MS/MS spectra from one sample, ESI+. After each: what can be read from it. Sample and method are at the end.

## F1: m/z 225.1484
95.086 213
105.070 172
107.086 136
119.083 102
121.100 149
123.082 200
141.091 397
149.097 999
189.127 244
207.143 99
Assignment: Likely formula C13H20O3 ([M+H]+, ion C13H21O3+). It comes off at 4.0 min.
Peak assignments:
- 95.086: C7H11+
- 105.070: C8H9+
- 107.086: C8H11+
- 121.100: C9H13+
- 141.091: C8H13O2+ (loss of C5H8O)
- 149.097: C10H13O+ (loss of C3H8O2)
- 189.127: C13H17O+ (loss of 2 H2O)

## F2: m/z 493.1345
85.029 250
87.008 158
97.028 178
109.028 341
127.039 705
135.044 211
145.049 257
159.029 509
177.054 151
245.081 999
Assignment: Composition C23H25O12+; not identified further. Likely class: Stilbenes. It comes off at 3.9 min.
Peak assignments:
- 85.029: C4H5O2+
- 87.008: C3H3O3+
- 97.028: C5H5O2+
- 109.028: C6H5O2+
- 127.039: C6H7O3+
- 135.044: C8H7O2+
- 145.049: C6H9O4+
- 159.029: C6H7O5+
- 177.054: C10H9O3+
- 245.081: C14H13O4+

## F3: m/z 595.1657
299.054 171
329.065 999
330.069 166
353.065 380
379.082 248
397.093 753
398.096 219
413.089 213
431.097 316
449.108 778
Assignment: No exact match. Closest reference: Vitexin-2''-O-rhamnoside, CC1OC(OC2C(c3c(O)cc(O)c4c(=O)cc(-c5ccc(O)cc5)oc34)OC(CO)C(O)C2O)C(O)C(O)C1O ([M+H]+ 579.1708), shifted by +15.9949 (+O). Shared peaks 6, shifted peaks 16. So [M+H]+ of C27H30O15. Reads as an extra oxygen (hydroxylated or oxidized form). The scaffold is a hypothesis. It comes off at 3.6 min.
Peak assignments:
- 299.054: C16H11O6+
- 329.065: C17H13O7+
- 353.065: C19H13O7+
- 397.093: C21H17O8+
- 431.097: C21H19O10+
- 449.108: C21H21O11+

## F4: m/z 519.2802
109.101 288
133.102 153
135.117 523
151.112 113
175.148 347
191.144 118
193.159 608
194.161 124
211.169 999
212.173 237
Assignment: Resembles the [M+H]+ spectrum of 2-Cyclohexen-1-one, 3,5,5-trimethyl-4-[3-[(6-O-beta-D-xylopyranosyl-beta-D-glucopyranosyl)oxy]butyl]- (CC1=C(CCC(C)OC2OC(COC3OCC(O)C(O)C3O)C(O)C(O)C2O)C(C)(C)CC(=O)C1, m/z 505.2643); the precursor differs by +CH2. 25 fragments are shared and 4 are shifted. Ion C25H43O11+, neutral C25H42O11. Most simply one more CH2 (methylated form or homolog), position undetermined. The scaffold is a hypothesis. It comes off at 4.1 min.
Peak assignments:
- 109.101: C8H13+
- 133.102: C10H13+
- 135.117: C10H15+
- 151.112: C10H15O+
- 175.148: C13H19+
- 193.159: C13H21O+
- 211.169: C13H23O2+

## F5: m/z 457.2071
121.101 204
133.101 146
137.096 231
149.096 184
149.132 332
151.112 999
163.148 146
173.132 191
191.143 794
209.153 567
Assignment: Composition C22H33O10+; not identified further. It comes off at 4.3 min.
Peak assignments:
- 121.101: C9H13+
- 133.101: C10H13+
- 137.096: C9H13O+
- 149.096: C10H13O+
- 149.132: C11H17+
- 151.112: C10H15O+
- 163.148: C12H19+
- 173.132: C13H17+
- 191.143: C13H19O+
- 209.153: C13H21O2+

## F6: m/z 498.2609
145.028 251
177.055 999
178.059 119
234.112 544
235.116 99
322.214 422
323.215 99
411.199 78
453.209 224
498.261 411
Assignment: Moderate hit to Di-feruloyl-spermidine, COc1cc(C=CC(=O)NCCCCNCCCNC(=O)C=Cc2ccc(O)c(OC)c2)ccc1O; C27H35N3O6 as [M+H]+. The formula is firmer than the structure. Belongs to Benzenoids > Phenols. It comes off at 3.9 min.
Peak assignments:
- 145.028: C9H5O2+
- 177.055: C10H9O3+
- 234.112: C13H16NO3+
- 322.214: C19H30O4+•
- 498.261: C27H36N3O6+ (precursor)

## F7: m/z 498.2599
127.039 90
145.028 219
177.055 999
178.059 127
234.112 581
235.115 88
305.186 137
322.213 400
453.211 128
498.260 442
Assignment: Tentative: Di-feruloyl-spermidine (C27H35N3O6, [M+H]+), COc1cc(C=CC(=O)NCCCCNCCCNC(=O)C=Cc2ccc(O)c(OC)c2)ccc1O, or a close isomer. Belongs to Benzenoids / Phenols. It comes off at 4.0 min.
Peak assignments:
- 145.028: C9H5O2+
- 177.055: C10H9O3+
- 234.112: C13H16NO3+
- 305.186: C17H25N2O3+
- 498.260: C27H36N3O6+ (precursor)

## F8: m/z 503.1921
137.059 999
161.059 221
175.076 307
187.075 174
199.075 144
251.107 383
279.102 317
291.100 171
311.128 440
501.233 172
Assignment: Level 2: Dehydrodiconiferyl alcohol 4-O-beta-D-glucopyranoside | C26H32O11 | [M+H-H2O]+ | COc1cc(C2Oc3c(OC)cc(C=CCO)cc3C2CO)ccc1OC1OC(CO)C(O)C(O)C1O Regioisomers cannot be ruled out by MS2. Compound class: Phenylpropanoids and polyketides / 2-arylbenzofuran flavonoids. It comes off at 3.8 min.
Peak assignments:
- 137.059: C8H9O2+
- 161.059: C10H9O2+
- 175.076: C11H11O2+
- 187.075: C12H11O2+
- 199.075: C13H11O2+
- 251.107: C17H15O2+
- 279.102: C18H15O3+
- 291.100: C19H15O3+
- 311.128: C19H19O4+

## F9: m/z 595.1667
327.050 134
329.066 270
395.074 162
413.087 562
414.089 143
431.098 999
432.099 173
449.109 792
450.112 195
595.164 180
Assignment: Composition C27H31O15+; not identified further. Likely class: Flavonoids. It comes off at 4.2 min.
Peak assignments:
- 327.050: C17H11O7+
- 329.066: C17H13O7+
- 413.087: C21H17O9+
- 431.098: C21H19O10+
- 449.109: C21H21O11+
- 595.164: C27H31O15+ (precursor)

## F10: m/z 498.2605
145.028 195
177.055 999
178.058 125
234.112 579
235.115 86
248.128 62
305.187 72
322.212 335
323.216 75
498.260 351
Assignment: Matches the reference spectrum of Di-feruloyl-spermidine. Formula C27H35N3O6, ion [M+H]+, structure COc1cc(C=CC(=O)NCCCCNCCCNC(=O)C=Cc2ccc(O)c(OC)c2)ccc1O. Belongs to Phenols. It comes off at 4.0 min.
Peak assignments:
- 145.028: C9H5O2+
- 177.055: C10H9O3+ feruloyl acylium
- 234.112: C13H16NO3+ (piece *CCCNC(=O)C=Cc1ccc(O)c(OC)c1)
- 305.187: C17H25N2O3+
- 322.212: C17H28N3O3+
- 498.260: C27H36N3O6+ (precursor)

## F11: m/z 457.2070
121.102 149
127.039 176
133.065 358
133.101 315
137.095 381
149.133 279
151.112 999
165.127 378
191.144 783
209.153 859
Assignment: Composition C22H33O10+; not identified further. Likely class: Fatty Acyls. It comes off at 4.3 min.
Peak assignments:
- 121.102: C9H13+
- 127.039: C6H7O3+
- 133.065: C9H9O+
- 133.101: C10H13+
- 137.095: C9H13O+
- 149.133: C11H17+
- 151.112: C10H15O+
- 165.127: C11H17O+
- 191.144: C13H19O+
- 209.153: C13H21O2+

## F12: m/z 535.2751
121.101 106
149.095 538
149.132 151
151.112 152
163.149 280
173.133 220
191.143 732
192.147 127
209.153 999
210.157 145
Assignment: Composition C25H43O12+; not identified further. Likely class: Fatty Acyls. It comes off at 3.7 min.
Peak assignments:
- 121.101: C9H13+
- 149.095: C10H13O+
- 149.132: C11H17+
- 151.112: C10H15O+
- 163.149: C12H19+
- 173.133: C13H17+
- 191.143: C13H19O+
- 209.153: C13H21O2+

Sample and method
Source given for the study: food metagenome
Mass spectrometer: maXis
This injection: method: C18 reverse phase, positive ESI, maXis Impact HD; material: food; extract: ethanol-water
Dataset: GFOP - Food - Plate1-26;28
Tags: Food, Global FoodOmics, GFOP, Beverage
